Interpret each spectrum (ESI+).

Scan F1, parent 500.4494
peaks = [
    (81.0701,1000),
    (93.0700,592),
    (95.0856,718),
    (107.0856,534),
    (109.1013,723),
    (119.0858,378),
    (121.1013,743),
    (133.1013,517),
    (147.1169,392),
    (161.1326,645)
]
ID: C33H58NO2+; most likely C33H54O2 as [M+NH4]+. No structure assigned. Likely class: Prenol lipids. Observed at 9.6 min.
Annotated peaks: 81.0701 C6H9+; 93.0700 C7H9+; 95.0856 C7H11+; 107.0856 C8H11+; 109.1013 C8H13+; 119.0858 C9H11+; 121.1013 C9H13+; 133.1013 C10H13+; 147.1169 C11H15+; 161.1326 C12H17+

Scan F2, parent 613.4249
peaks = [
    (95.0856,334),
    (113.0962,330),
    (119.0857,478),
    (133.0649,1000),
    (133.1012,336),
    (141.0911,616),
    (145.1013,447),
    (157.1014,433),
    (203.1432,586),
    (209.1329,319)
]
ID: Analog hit: Astaxanthin | CC(C=CC=C(C)C=CC1C(C)C(=O)C(=O)CC1(C)C)=CC=CC=C(C)C=CC=C(C)C=CC1C(C)C(=O)C(=O)CC1(C)C | [M+H]+ | delta +16.0313 | +CH4. (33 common, 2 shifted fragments) So [M+H]+ of C41H56O4. The formula is firmer than the structure. Observed at 9.9 min.
Annotated peaks: 95.0856 C7H11+; 113.0962 C7H13O+; 119.0857 C9H11+; 133.0649 C9H9O+; 133.1012 C10H13+; 145.1013 C11H13+; 157.1014 C12H13+; 209.1329 C16H17+

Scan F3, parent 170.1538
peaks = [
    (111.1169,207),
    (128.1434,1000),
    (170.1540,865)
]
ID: C10H20NO+; most likely C10H19NO as [M+H]+. No structure assigned. Observed at 11.6 min.
Annotated peaks: 111.1169 C8H15+ loss of C2H5NO; 128.1434 C8H18N+ loss of C2H2O; 170.1540 C10H20NO+ precursor

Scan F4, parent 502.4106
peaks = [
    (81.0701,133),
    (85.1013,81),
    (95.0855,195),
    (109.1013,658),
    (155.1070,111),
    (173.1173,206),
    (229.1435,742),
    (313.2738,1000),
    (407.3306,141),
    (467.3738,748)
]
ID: Tentative composition C28H56NO6+. Observed at 8.7 min.
Annotated peaks: 81.0701 C6H9+; 85.1013 C6H13+; 95.0855 C7H11+; 109.1013 C8H13+; 155.1070 C9H15O2+; 173.1173 C9H17O3+; 229.1435 C12H21O4+; 313.2738 C19H37O3+; 467.3738 C28H51O5+ loss of H2O + NH3

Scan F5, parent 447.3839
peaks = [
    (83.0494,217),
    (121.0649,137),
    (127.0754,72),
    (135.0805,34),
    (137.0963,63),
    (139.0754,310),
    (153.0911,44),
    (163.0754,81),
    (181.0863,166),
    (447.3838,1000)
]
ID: Ion formula C29H51O3+; adduct and structure open. Observed at 9.9 min.
Annotated peaks: 83.0494 C5H7O+; 121.0649 C8H9O+; 127.0754 C7H11O2+; 135.0805 C9H11O+; 137.0963 C9H13O+; 139.0754 C8H11O2+; 153.0911 C9H13O2+; 163.0754 C10H11O2+; 181.0863 C10H13O3+; 447.3838 C29H51O3+ precursor

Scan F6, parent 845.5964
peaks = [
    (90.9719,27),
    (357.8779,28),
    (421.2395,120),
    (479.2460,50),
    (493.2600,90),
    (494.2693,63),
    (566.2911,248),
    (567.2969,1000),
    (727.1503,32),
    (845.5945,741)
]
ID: No annotation. Observed at 10.2 min.

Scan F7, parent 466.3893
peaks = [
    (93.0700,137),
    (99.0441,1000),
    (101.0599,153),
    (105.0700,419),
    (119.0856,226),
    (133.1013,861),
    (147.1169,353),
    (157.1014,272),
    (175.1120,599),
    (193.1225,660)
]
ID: Ion formula C28H52NO4+; adduct and structure open. Observed at 9.8 min.
Annotated peaks: 93.0700 C7H9+; 99.0441 C5H7O2+; 101.0599 C5H9O2+; 105.0700 C8H9+; 119.0856 C9H11+; 133.1013 C10H13+; 147.1169 C11H15+; 157.1014 C12H13+; 175.1120 C12H15O+; 193.1225 C12H17O2+

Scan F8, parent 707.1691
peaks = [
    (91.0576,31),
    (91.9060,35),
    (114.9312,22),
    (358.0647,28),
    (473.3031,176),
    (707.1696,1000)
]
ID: No annotation. Observed at 9.6 min.

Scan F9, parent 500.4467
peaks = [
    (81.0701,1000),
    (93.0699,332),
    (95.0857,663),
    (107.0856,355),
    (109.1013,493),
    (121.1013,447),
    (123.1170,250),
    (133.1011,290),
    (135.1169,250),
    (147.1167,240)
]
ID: C33H58NO2+; most likely C33H54O2 as [M+NH4]+. No structure assigned. Likely class: Prenol lipids. Observed at 9.7 min.
Annotated peaks: 81.0701 C6H9+; 93.0699 C7H9+; 95.0857 C7H11+; 107.0856 C8H11+; 109.1013 C8H13+; 121.1013 C9H13+; 123.1170 C9H15+; 133.1011 C10H13+; 135.1169 C10H15+; 147.1167 C11H15+

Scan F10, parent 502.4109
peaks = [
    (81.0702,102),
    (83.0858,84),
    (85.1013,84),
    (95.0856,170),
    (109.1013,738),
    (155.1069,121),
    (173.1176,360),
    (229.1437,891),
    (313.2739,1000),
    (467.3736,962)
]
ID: Tentative composition C28H56NO6+. Observed at 8.9 min.
Annotated peaks: 81.0702 C6H9+; 83.0858 C6H11+; 85.1013 C6H13+; 95.0856 C7H11+; 109.1013 C8H13+; 155.1069 C9H15O2+; 173.1176 C9H17O3+; 229.1437 C12H21O4+; 313.2739 C19H37O3+; 467.3736 C28H51O5+ loss of H2O + NH3

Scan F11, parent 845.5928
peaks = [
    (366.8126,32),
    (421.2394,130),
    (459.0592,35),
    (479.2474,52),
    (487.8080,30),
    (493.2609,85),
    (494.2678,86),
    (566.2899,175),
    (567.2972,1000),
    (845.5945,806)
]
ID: Not annotated. Observed at 10.1 min.

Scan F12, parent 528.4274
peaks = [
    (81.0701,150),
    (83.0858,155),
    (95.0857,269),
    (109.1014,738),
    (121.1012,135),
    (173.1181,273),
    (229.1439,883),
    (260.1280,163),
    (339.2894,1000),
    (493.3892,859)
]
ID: C30H58NO6+; most likely C30H54O6 as [M+NH4]+. No structure assigned. Likely class: Glycerolipids. Observed at 9.0 min.
Annotated peaks: 81.0701 C6H9+; 83.0858 C6H11+; 95.0857 C7H11+; 109.1014 C8H13+; 121.1012 C9H13+; 173.1181 C9H17O3+; 229.1439 C12H21O4+; 339.2894 C21H39O3+; 493.3892 C30H53O5+ loss of H2O + NH3

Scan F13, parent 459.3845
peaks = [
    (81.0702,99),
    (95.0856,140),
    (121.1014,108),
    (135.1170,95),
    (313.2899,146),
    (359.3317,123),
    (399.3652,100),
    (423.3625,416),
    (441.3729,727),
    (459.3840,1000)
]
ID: Ion formula C30H51O3+; adduct and structure open. Observed at 9.5 min.
Annotated peaks: 81.0702 C6H9+; 95.0856 C7H11+; 121.1014 C9H13+; 135.1170 C10H15+; 313.2899 C23H37+; 359.3317 C25H43O+; 423.3625 C30H47O+ loss of 2 H2O; 441.3729 C30H49O2+ loss of H2O; 459.3840 C30H51O3+ precursor

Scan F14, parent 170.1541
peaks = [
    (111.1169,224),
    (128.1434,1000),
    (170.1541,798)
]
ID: C10H20NO+; most likely C10H19NO as [M+H]+. No structure assigned. Observed at 12.3 min.
Ranked candidates for C10H19NO [M+H]+: N-oct-7-enylacetamide, C=CCCCCCCNC(C)=O 30%; something else 70%
Annotated peaks: 111.1169 C8H15+ loss of C2H5NO; 128.1434 C8H18N+ loss of C2H2O; 170.1541 C10H20NO+ precursor

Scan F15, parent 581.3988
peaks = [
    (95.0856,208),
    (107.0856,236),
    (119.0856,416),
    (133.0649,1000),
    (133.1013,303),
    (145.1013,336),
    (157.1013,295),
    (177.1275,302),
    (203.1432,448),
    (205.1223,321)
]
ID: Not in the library, but it fragments like Canthaxanthin (Euglenanone) (CC(C=CC=C(C)C=CC1=C(C)C(=O)CCC1(C)C)=CC=CC=C(C)C=CC=C(C)C=CC1=C(C)C(=O)CCC1(C)C) offset by +15.9949 = +O. (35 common, 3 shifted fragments) Likely C40H52O3, observed as [M+H]+. Probably an extra oxygen (hydroxylated or oxidized form); the site is not known. The scaffold is a hypothesis. Observed at 9.8 min.
Annotated peaks: 95.0856 C7H11+; 107.0856 C8H11+; 119.0856 C9H11+; 133.0649 C9H9O+; 133.1013 C10H13+; 145.1013 C11H13+; 157.1013 C12H13+; 203.1432 C14H19O+

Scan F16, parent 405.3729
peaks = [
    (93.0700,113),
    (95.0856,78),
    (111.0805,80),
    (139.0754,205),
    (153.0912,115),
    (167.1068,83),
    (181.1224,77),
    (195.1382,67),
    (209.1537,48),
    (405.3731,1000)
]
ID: The ion is best explained as C27H49O2+. Observed at 10.7 min.
Annotated peaks: 93.0700 C7H9+; 95.0856 C7H11+; 111.0805 C7H11O+; 139.0754 C8H11O2+; 153.0912 C9H13O2+; 167.1068 C10H15O2+; 181.1224 C11H17O2+; 195.1382 C12H19O2+; 209.1537 C13H21O2+; 405.3731 C27H49O2+ precursor

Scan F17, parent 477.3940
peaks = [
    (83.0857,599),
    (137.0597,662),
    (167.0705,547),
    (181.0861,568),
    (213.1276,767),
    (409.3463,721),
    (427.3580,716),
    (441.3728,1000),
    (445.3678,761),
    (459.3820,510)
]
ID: Ion formula C30H53O4+; adduct and structure open. Likely class: Prenol lipids. Observed at 10.6 min.
Annotated peaks: 83.0857 C6H11+; 137.0597 C8H9O2+; 167.0705 C9H11O3+; 181.0861 C10H13O3+; 213.1276 C15H17O+; 409.3463 C29H45O+ loss of CH8O3; 427.3580 C29H47O2+ loss of CH6O2; 441.3728 C30H49O2+ loss of 2 H2O; 445.3678 C29H49O3+ loss of CH4O; 459.3820 C30H51O3+ loss of H2O

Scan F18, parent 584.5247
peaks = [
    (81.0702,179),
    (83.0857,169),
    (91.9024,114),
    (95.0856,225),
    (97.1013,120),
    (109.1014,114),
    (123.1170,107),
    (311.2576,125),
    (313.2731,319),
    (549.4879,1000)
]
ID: Fragments are those of a diacylglycerol. Mass fits DG 16:0_16:1, C35H66O5, as [M+NH4]+. Double-bond positions are not determined. Observed at 12.2 min.
Annotated peaks: 81.0702 C6H9+; 83.0857 C6H11+; 95.0856 C7H11+; 97.1013 C7H13+; 109.1014 C8H13+; 123.1170 C9H15+; 311.2576 C19H35O3+; 313.2731 C19H37O3+; 549.4879 C35H65O4+ loss of H2O + NH3

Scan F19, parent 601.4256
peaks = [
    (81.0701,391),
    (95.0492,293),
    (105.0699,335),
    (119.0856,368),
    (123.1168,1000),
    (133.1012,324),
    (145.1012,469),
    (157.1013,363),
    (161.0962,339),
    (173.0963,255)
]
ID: Ion formula C40H57O4+; adduct and structure open. Likely class: Prenol lipids. Observed at 10.0 min.
Annotated peaks: 81.0701 C6H9+; 95.0492 C6H7O+; 105.0699 C8H9+; 119.0856 C9H11+; 123.1168 C9H15+; 133.1012 C10H13+; 145.1012 C11H13+; 157.1013 C12H13+; 161.0962 C11H13O+; 173.0963 C12H13O+

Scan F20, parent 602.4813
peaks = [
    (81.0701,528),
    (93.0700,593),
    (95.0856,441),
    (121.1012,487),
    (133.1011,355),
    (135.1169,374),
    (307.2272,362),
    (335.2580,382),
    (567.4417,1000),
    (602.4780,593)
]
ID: Level 3: DG 16:3_18:3 | C37H60O5 | [M+NH4]+. Observed at 10.3 min.
Annotated peaks: 81.0701 C6H9+; 93.0700 C7H9+; 95.0856 C7H11+; 121.1012 C9H13+; 133.1011 C10H13+; 135.1169 C10H15+; 307.2272 C19H31O3+; 335.2580 C21H35O3+; 567.4417 C37H59O4+ loss of H2O + NH3; 602.4780 C37H64NO5+ precursor

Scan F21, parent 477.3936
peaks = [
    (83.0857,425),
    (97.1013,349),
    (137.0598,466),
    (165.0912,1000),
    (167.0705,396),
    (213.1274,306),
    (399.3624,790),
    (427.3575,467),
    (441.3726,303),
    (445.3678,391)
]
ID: Ion formula C30H53O4+; adduct and structure open. Observed at 10.4 min.
Annotated peaks: 83.0857 C6H11+; 97.1013 C7H13+; 137.0598 C8H9O2+; 165.0912 C10H13O2+; 167.0705 C9H11O3+; 213.1274 C15H17O+; 399.3624 C28H47O+ loss of C2H6O3; 427.3575 C29H47O2+ loss of CH6O2; 441.3726 C30H49O2+ loss of 2 H2O; 445.3678 C29H49O3+ loss of CH4O

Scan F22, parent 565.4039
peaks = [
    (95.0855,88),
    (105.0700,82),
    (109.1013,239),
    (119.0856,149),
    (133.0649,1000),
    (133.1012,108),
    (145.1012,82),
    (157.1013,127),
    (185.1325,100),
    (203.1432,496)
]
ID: Putatively Canthaxanthin (Euglenanone) (C40H52O2, [M+H]+): CC(C=CC=C(C)C=CC1=C(C)C(=O)CCC1(C)C)=CC=CC=C(C)C=CC=C(C)C=CC1=C(C)C(=O)CCC1(C)C. (Lipids and lipid-like molecules > Prenol lipids). Observed at 9.9 min.
Annotated peaks: 95.0855 C7H11+; 105.0700 C8H9+; 109.1013 C8H13+; 119.0856 C9H11+; 133.0649 C9H9O+; 133.1012 C10H13+; 145.1012 C11H13+; 157.1013 C12H13+; 185.1325 C14H17+; 203.1432 C14H19O+

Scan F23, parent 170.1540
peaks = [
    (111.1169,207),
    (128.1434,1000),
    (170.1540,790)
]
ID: C10H20NO+; most likely C10H19NO as [M+H]+. No structure assigned. Observed at 11.3 min.
Annotated peaks: 111.1169 C8H15+ loss of C2H5NO; 128.1434 C8H18N+ loss of C2H2O; 170.1540 C10H20NO+ precursor

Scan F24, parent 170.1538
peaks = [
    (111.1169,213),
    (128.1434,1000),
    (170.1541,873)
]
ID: C10H20NO+; most likely C10H19NO as [M+H]+. No structure assigned. Observed at 12.0 min.
Annotated peaks: 111.1169 C8H15+ loss of C2H5NO; 128.1434 C8H18N+ loss of C2H2O; 170.1541 C10H20NO+ precursor

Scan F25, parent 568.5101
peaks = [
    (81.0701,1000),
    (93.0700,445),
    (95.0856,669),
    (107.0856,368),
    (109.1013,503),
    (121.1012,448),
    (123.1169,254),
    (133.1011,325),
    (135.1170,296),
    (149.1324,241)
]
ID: C38H66NO2+; most likely C38H62O2 as [M+NH4]+. No structure assigned. Observed at 10.7 min.
Annotated peaks: 81.0701 C6H9+; 93.0700 C7H9+; 95.0856 C7H11+; 107.0856 C8H11+; 109.1013 C8H13+; 121.1012 C9H13+; 123.1169 C9H15+; 133.1011 C10H13+; 135.1170 C10H15+; 149.1324 C11H17+

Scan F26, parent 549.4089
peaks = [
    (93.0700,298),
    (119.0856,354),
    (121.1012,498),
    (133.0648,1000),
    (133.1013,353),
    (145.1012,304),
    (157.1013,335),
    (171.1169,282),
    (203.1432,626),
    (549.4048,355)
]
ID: Tentative composition C40H53O+. Likely class: Prenol lipids. Observed at 10.5 min.
Annotated peaks: 93.0700 C7H9+; 119.0856 C9H11+; 121.1012 C9H13+; 133.0648 C9H9O+; 133.1013 C10H13+; 145.1012 C11H13+; 157.1013 C12H13+; 171.1169 C13H15+; 203.1432 C14H19O+; 549.4048 C40H53O+ precursor

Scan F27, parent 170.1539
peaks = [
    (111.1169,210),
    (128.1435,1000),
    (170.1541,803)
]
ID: C10H20NO+; most likely C10H19NO as [M+H]+. No structure assigned. Observed at 9.1 min.
Ranked candidates for C10H19NO [M+H]+: N-oct-7-enylacetamide, C=CCCCCCCNC(C)=O 30%; something else 70%
Annotated peaks: 111.1169 C8H15+ loss of C2H5NO; 128.1435 C8H18N+ loss of C2H2O; 170.1541 C10H20NO+ precursor

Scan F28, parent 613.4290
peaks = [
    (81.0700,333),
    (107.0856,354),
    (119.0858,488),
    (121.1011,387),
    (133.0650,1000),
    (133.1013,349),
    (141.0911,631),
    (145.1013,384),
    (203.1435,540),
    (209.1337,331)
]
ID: Tentative composition C41H57O4+. Likely class: Prenol lipids. Observed at 9.9 min.
Annotated peaks: 81.0700 C6H9+; 107.0856 C8H11+; 119.0858 C9H11+; 121.1011 C9H13+; 133.0650 C9H9O+; 133.1013 C10H13+; 141.0911 C8H13O2+; 145.1013 C11H13+; 203.1435 C14H19O+; 209.1337 C16H17+

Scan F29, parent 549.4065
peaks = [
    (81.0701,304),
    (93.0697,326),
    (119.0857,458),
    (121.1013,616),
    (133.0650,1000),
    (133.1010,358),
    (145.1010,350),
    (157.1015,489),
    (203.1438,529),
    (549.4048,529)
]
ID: Unknown. Observed at 10.5 min.

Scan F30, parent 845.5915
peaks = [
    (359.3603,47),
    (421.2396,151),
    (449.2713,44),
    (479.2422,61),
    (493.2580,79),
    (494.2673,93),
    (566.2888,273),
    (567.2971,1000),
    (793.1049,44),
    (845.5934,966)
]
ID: Not annotated. Observed at 10.4 min.

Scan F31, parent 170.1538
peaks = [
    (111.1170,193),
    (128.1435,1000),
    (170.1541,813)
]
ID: C10H20NO+; most likely C10H19NO as [M+H]+. No structure assigned. Observed at 9.5 min.
Annotated peaks: 111.1170 C8H15+ loss of C2H5NO; 128.1435 C8H18N+ loss of C2H2O; 170.1541 C10H20NO+ precursor

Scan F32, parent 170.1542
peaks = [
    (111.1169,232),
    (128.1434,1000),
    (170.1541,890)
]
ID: C10H20NO+; most likely C10H19NO as [M+H]+. No structure assigned. Observed at 12.5 min.
Annotated peaks: 111.1169 C8H15+ loss of C2H5NO; 128.1434 C8H18N+ loss of C2H2O; 170.1541 C10H20NO+ precursor

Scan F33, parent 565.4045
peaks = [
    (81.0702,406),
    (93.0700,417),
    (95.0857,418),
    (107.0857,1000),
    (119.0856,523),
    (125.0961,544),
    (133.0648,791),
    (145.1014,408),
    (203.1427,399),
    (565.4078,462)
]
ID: Tentative: Canthaxanthin (Euglenanone) (C40H52O2, [M+H]+), CC(C=CC=C(C)C=CC1=C(C)C(=O)CCC1(C)C)=CC=CC=C(C)C=CC=C(C)C=CC1=C(C)C(=O)CCC1(C)C, or a close isomer. Belongs to Prenol lipids. Observed at 10.2 min.
Annotated peaks: 81.0702 C6H9+; 93.0700 C7H9+; 95.0857 C7H11+; 107.0857 C8H11+; 119.0856 C9H11+; 133.0648 C9H9O+; 145.1014 C11H13+; 203.1427 C14H19O+; 565.4078 C40H53O2+ precursor

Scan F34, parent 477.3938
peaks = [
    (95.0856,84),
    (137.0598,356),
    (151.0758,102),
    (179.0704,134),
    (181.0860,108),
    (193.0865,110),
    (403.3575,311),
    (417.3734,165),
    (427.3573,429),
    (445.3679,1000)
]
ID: C30H53O4+; most likely C30H52O4 as [M+H]+. No structure assigned. Observed at 10.7 min.
Ranked candidates for C30H52O4 [M+H]+: COC12OC(C)(CCCC(C)CCCC(C)CCCC(C)C)CCC1=C(C)C(=O)C1(C)OC12C (in silico) 8%; CC(=O)C1(O)C(C)=C(C)C(=O)C12CCC(C)(CCCC(C)CCCCC(C)CCCC(C)C)O2 (in silico) 3%; something else 89%
Annotated peaks: 95.0856 C7H11+; 137.0598 C8H9O2+; 151.0758 C9H11O2+; 179.0704 C10H11O3+; 181.0860 C10H13O3+; 193.0865 C11H13O3+; 403.3575 C27H47O2+ loss of C3H6O2; 417.3734 C28H49O2+ loss of C2H4O2; 427.3573 C29H47O2+ loss of CH6O2; 445.3679 C29H49O3+ loss of CH4O

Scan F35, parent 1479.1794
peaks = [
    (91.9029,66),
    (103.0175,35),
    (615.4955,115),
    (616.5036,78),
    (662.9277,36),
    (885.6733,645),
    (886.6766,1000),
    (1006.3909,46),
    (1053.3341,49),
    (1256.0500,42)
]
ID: Not annotated. Observed at 12.5 min.

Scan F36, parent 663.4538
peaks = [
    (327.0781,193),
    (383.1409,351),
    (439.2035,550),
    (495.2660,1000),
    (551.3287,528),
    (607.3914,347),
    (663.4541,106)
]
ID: [M+H]+, C42H63O4P, CC(C)(C)c1ccc(OP(=O)(Oc2ccc(C(C)(C)C)cc2C(C)(C)C)Oc2ccc(C(C)(C)C)cc2C(C)(C)C)c(C(C)(C)C)c1, Tris(2,4-di-tert-butylphenyl)phosphate [level 2] No standard was run, so an isomer is possible. (Organic phosphoric acids and derivatives). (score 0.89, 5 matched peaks). Observed at 11.8 min.
Annotated peaks: 383.1409 C22H24O4P+; 439.2035 C26H32O4P+; 495.2660 C30H40O4P+; 551.3287 C34H48O4P+; 607.3914 C38H56O4P+ loss of C4H8; 663.4541 C42H64O4P+ precursor

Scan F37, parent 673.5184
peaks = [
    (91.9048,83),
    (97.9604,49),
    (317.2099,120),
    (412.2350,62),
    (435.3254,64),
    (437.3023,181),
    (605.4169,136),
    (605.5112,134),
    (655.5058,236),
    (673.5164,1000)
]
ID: No confident match or formula. Observed at 10.1 min.

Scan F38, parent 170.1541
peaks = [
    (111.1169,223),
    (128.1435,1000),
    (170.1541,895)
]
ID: C10H20NO+; most likely C10H19NO as [M+H]+. No structure assigned. Observed at 9.7 min.
Annotated peaks: 111.1169 C8H15+ loss of C2H5NO; 128.1435 C8H18N+ loss of C2H2O; 170.1541 C10H20NO+ precursor

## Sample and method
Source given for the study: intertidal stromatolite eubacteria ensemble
Instrument: Q Exactive
Preparation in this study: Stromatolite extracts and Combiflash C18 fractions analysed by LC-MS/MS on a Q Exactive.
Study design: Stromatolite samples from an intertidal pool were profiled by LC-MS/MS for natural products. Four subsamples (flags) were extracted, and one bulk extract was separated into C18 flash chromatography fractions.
Setting: intertidal pool
Data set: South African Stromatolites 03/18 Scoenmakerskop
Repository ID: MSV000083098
